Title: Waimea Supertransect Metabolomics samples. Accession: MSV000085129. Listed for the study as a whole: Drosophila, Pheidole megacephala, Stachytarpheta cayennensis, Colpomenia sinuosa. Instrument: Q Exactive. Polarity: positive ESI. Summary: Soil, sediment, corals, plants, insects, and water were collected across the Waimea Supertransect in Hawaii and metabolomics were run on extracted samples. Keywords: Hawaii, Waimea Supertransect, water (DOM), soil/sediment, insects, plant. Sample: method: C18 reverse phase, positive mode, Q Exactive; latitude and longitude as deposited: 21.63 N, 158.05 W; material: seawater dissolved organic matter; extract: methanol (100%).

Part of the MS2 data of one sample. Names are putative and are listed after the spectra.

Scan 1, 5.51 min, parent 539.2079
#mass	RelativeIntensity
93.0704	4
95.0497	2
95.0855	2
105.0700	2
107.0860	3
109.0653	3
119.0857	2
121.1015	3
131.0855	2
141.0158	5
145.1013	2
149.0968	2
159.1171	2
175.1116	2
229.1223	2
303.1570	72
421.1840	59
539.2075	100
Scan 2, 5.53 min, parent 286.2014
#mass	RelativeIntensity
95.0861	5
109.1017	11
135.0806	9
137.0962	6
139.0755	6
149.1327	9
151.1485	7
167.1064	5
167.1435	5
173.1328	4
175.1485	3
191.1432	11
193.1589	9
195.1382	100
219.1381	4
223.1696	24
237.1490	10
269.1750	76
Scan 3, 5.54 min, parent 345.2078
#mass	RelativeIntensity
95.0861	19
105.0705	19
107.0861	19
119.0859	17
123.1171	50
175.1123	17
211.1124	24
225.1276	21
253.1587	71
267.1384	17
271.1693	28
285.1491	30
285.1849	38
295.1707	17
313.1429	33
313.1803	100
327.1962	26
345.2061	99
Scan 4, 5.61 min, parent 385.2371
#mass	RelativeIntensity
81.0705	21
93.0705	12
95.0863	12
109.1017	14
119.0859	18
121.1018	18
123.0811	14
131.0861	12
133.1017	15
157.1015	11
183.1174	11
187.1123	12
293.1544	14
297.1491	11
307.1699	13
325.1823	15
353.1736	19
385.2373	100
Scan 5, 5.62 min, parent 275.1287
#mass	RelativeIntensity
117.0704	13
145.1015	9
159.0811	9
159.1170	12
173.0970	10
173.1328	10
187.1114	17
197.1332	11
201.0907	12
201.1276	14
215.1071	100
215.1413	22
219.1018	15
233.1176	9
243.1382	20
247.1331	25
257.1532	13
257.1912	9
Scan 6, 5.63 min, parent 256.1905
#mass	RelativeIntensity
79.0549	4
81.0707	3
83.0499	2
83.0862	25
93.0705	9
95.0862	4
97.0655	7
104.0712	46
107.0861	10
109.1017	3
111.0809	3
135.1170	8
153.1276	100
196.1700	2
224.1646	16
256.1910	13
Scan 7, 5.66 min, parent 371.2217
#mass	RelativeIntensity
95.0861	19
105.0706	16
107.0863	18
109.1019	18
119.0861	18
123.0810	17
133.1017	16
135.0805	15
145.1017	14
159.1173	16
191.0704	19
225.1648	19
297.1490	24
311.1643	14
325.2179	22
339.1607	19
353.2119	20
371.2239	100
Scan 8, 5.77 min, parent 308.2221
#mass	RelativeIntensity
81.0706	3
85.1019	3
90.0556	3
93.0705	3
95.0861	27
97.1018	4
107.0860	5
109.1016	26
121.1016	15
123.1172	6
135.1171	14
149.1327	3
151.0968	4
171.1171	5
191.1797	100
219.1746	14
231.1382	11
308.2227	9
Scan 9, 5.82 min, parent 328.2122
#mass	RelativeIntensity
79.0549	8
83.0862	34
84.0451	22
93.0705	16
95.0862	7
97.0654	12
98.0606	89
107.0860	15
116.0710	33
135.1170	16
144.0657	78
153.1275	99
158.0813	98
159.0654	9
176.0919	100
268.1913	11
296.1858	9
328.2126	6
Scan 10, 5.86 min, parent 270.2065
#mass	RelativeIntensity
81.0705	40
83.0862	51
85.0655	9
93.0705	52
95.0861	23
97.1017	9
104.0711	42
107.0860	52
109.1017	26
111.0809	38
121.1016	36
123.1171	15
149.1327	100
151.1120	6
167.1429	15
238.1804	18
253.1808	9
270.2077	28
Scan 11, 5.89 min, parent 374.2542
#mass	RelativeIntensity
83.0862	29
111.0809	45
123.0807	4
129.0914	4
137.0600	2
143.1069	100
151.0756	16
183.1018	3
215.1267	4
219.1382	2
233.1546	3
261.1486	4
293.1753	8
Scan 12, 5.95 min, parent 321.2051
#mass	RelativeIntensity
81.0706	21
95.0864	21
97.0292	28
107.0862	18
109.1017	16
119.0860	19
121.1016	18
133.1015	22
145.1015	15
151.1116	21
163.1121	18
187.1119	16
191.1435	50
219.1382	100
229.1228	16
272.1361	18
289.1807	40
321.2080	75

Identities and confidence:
1 (539.2079): Unknown.
2 (286.2014): Composition C15H28NO4+; not identified further.
Fragment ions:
  95.0861 C7H11+ (loss of C8H17NO4)
  109.1017 C8H13+ (loss of C7H15NO4)
  135.0806 C9H11O+ (loss of C6H17NO3)
  137.0962 C9H13O+ (loss of C6H15NO3)
  139.0755 C8H11O2+ (loss of C7H17NO2)
  149.1327 C11H17+ (loss of C4H11NO4)
  151.1485 C11H19+ (loss of C4H9NO4)
  167.1064 C10H15O2+ (loss of C5H13NO2)
  167.1435 C11H19O+ (loss of C4H9NO3)
  191.1432 C13H19O+ (loss of C2H9NO3)
  193.1589 C13H21O+ (loss of C2H7NO3)
  195.1382 C12H19O2+ (loss of C3H9NO2)
  223.1696 C14H23O2+ (loss of CH5NO2)
  237.1490 C14H21O3+ (loss of CH7NO)
  269.1750 C15H25O4+ (loss of NH3)
3 (345.2078): Composition C21H29O4+; not identified further.
Fragment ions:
  95.0861 C7H11+
  105.0705 C8H9+
  107.0861 C8H11+
  119.0859 C9H11+
  123.1171 C9H15+
  175.1123 C12H15O+ (loss of C9H14O3)
  211.1124 C15H15O+ (loss of C6H14O3)
  225.1276 C16H17O+ (loss of C5H12O3)
  267.1384 C18H19O2+ (loss of C3H10O2)
  285.1491 C18H21O3+ (loss of C3H8O)
  295.1707 C20H23O2+ (loss of CH6O2)
  313.1803 C20H25O3+ (loss of CH4O)
  327.1962 C21H27O3+ (loss of H2O)
  345.2061 precursor
4 (385.2371): Composition C24H33O4+; not identified further.
Fragment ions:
  81.0705 C6H9+
  93.0705 C7H9+
  95.0863 C7H11+
  109.1017 C8H13+
  119.0859 C9H11+
  121.1018 C9H13+
  123.0811 C8H11O+
  131.0861 C10H11+
  133.1017 C10H13+
  157.1015 C12H13+
  183.1174 C14H15+
  187.1123 C13H15O+ (loss of C11H18O3)
  297.1491 C19H21O3+ (loss of C5H12O)
  307.1699 C21H23O2+ (loss of C3H10O2)
  325.1823 C21H25O3+ (loss of C3H8O)
  385.2373 precursor
Possible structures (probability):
  0.16 Resibufogenin, CC12CCC(O)CC1CCC1C2CCC2(C)C(c3ccc(=O)oc3)CC3OC312 as [M+H]+
  0.06 Macrolactin A, CC1CCCC=CC=CC(O)CC(O)CC=CC=CC(O)CC=CC=CC(=O)O1 as [M+H-H2O]+
  0.04 Dehydrocholic acid, CC(CCC(=O)O)C1CCC2C3C(=O)CC4CC(=O)CCC4(C)C3CC(=O)C12C as [M+H-H2O]+
  0.74 something else
5 (275.1287): Composition C16H19O4+; not identified further.
Fragment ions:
  117.0704 C9H9+ (loss of C7H10O4)
  145.1015 C11H13+ (loss of C5H6O4)
  159.0811 C11H11O+ (loss of C5H8O3)
  159.1170 C12H15+ (loss of C4H4O4)
  173.0970 C12H13O+ (loss of C4H6O3)
  173.1328 C13H17+ (loss of C3H2O4)
  197.1332 C15H17+ (loss of CH2O4)
  201.1276 C14H17O+ (loss of C2H2O3)
  215.1071 C14H15O2+ (loss of C2H4O2)
  219.1018 C13H15O3+ (loss of C3H4O)
  233.1176 C14H17O3+ (loss of C2H2O)
  247.1331 C15H19O3+ (loss of CO)
6 (256.1905): C14H26NO3+; most likely C14H25NO3 as [M+H]+. No structure assigned. Likely class: Carboxylic acids and derivatives.
Fragment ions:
  79.0549 C6H7+ (loss of C8H19NO3)
  83.0862 C6H11+ (loss of C8H15NO3)
  93.0705 C7H9+ (loss of C7H17NO3)
  97.0655 C6H9O+ (loss of C8H17NO2)
  104.0712 C4H10NO2+ (loss of C10H16O)
  107.0861 C8H11+ (loss of C6H15NO3)
  135.1170 C10H15+ (loss of C4H11NO3)
  153.1276 C10H17O+ (loss of C4H9NO2)
  224.1646 C13H22NO2+ (loss of CH4O)
  256.1910 precursor
Possible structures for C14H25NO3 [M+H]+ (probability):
  0.15 CCCCCCCC=CC(=O)NC(C)C(=O)OC (in silico)
  0.85 something else
7 (371.2217): Composition C23H31O4+; not identified further.
Fragment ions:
  95.0861 C7H11+
  105.0706 C8H9+
  107.0863 C8H11+
  109.1019 C8H13+
  119.0861 C9H11+
  123.0810 C8H11O+
  133.1017 C10H13+
  135.0805 C9H11O+
  145.1017 C11H13+
  159.1173 C12H15+
  191.0704 C11H11O3+ (loss of C12H20O)
  225.1648 C17H21+ (loss of C6H10O4)
  297.1490 C19H21O3+ (loss of C4H10O)
  311.1643 C20H23O3+ (loss of C3H8O)
  325.2179 C22H29O2+ (loss of CH2O2)
  353.2119 C23H29O3+ (loss of H2O)
  371.2239 precursor
8 (308.2221): Composition C18H30NO3+; not identified further.
Fragment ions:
  95.0861 C7H11+
  97.1018 C7H13+
  107.0860 C8H11+
  109.1016 C8H13+ (loss of C10H17NO3)
  121.1016 C9H13+ (loss of C9H17NO3)
  123.1172 C9H15+ (loss of C9H15NO3)
  135.1171 C10H15+ (loss of C8H15NO3)
  191.1797 C14H23+ (loss of C4H7NO3)
  219.1746 C15H23O+ (loss of C3H7NO2)
  231.1382 C15H19O2+ (loss of C3H11NO)
  308.2227 precursor
9 (328.2122): Composition C17H30NO5+; not identified further. Likely class: Carboxylic acids and derivatives.
Fragment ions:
  79.0549 C6H7+
  83.0862 C6H11+
  84.0451 C4H6NO+
  93.0705 C7H9+
  95.0862 C7H11+
  97.0654 C6H9O+
  98.0606 C5H8NO+
  107.0860 C8H11+
  116.0710 C5H10NO2+
  135.1170 C10H15+ (loss of C7H15NO5)
  144.0657 C6H10NO3+ (loss of C11H20O2)
  153.1275 C10H17O+ (loss of C7H13NO4)
  158.0813 C7H12NO3+ (loss of C10H18O2)
  159.0654 C7H11O4+ (loss of C10H19NO)
  176.0919 C7H14NO4+ (loss of C10H16O)
  268.1913 C15H26NO3+ (loss of C2H4O2)
  296.1858 C16H26NO4+ (loss of CH4O)
  328.2126 precursor
10 (270.2065): Composition C15H28NO3+; not identified further. Likely class: Carboxylic acids and derivatives.
Fragment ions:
  81.0705 C6H9+ (loss of C9H19NO3)
  83.0862 C6H11+ (loss of C9H17NO3)
  85.0655 C5H9O+ (loss of C10H19NO2)
  93.0705 C7H9+ (loss of C8H19NO3)
  95.0861 C7H11+ (loss of C8H17NO3)
  97.1017 C7H13+ (loss of C8H15NO3)
  104.0711 C4H10NO2+ (loss of C11H18O)
  107.0860 C8H11+ (loss of C7H17NO3)
  109.1017 C8H13+ (loss of C7H15NO3)
  111.0809 C7H11O+ (loss of C8H17NO2)
  121.1016 C9H13+ (loss of C6H15NO3)
  123.1171 C9H15+ (loss of C6H13NO3)
  149.1327 C11H17+ (loss of C4H11NO3)
  151.1120 C10H15O+ (loss of C5H13NO2)
  167.1429 C11H19O+ (loss of C4H9NO2)
  238.1804 C14H24NO2+ (loss of CH4O)
  253.1808 C15H25O3+ (loss of NH3)
  270.2077 precursor
11 (374.2542): C19H36NO6+; most likely C19H32O6 as [M+NH4]+. No structure assigned.
Fragment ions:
  83.0862 C6H11+
  111.0809 C7H11O+
  123.0807 C8H11O+
  143.1069 C8H15O2+
  151.0756 C9H11O2+
  261.1486 C16H21O3+ (loss of C3H15NO3)
  293.1753 C17H25O4+ (loss of C2H11NO2)
12 (321.2051): Composition C19H29O4+; not identified further.
Fragment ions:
  81.0706 C6H9+
  95.0864 C7H11+
  97.0292 C5H5O2+
  107.0862 C8H11+
  109.1017 C8H13+
  119.0860 C9H11+
  121.1016 C9H13+
  133.1015 C10H13+ (loss of C9H16O4)
  145.1015 C11H13+ (loss of C8H16O4)
  151.1116 C10H15O+ (loss of C9H14O3)
  163.1121 C11H15O+ (loss of C8H14O3)
  187.1119 C13H15O+ (loss of C6H14O3)
  191.1435 C13H19O+ (loss of C6H10O3)
  219.1382 C14H19O2+ (loss of C5H10O2)
  289.1807 C18H25O3+ (loss of CH4O)
  321.2080 precursor
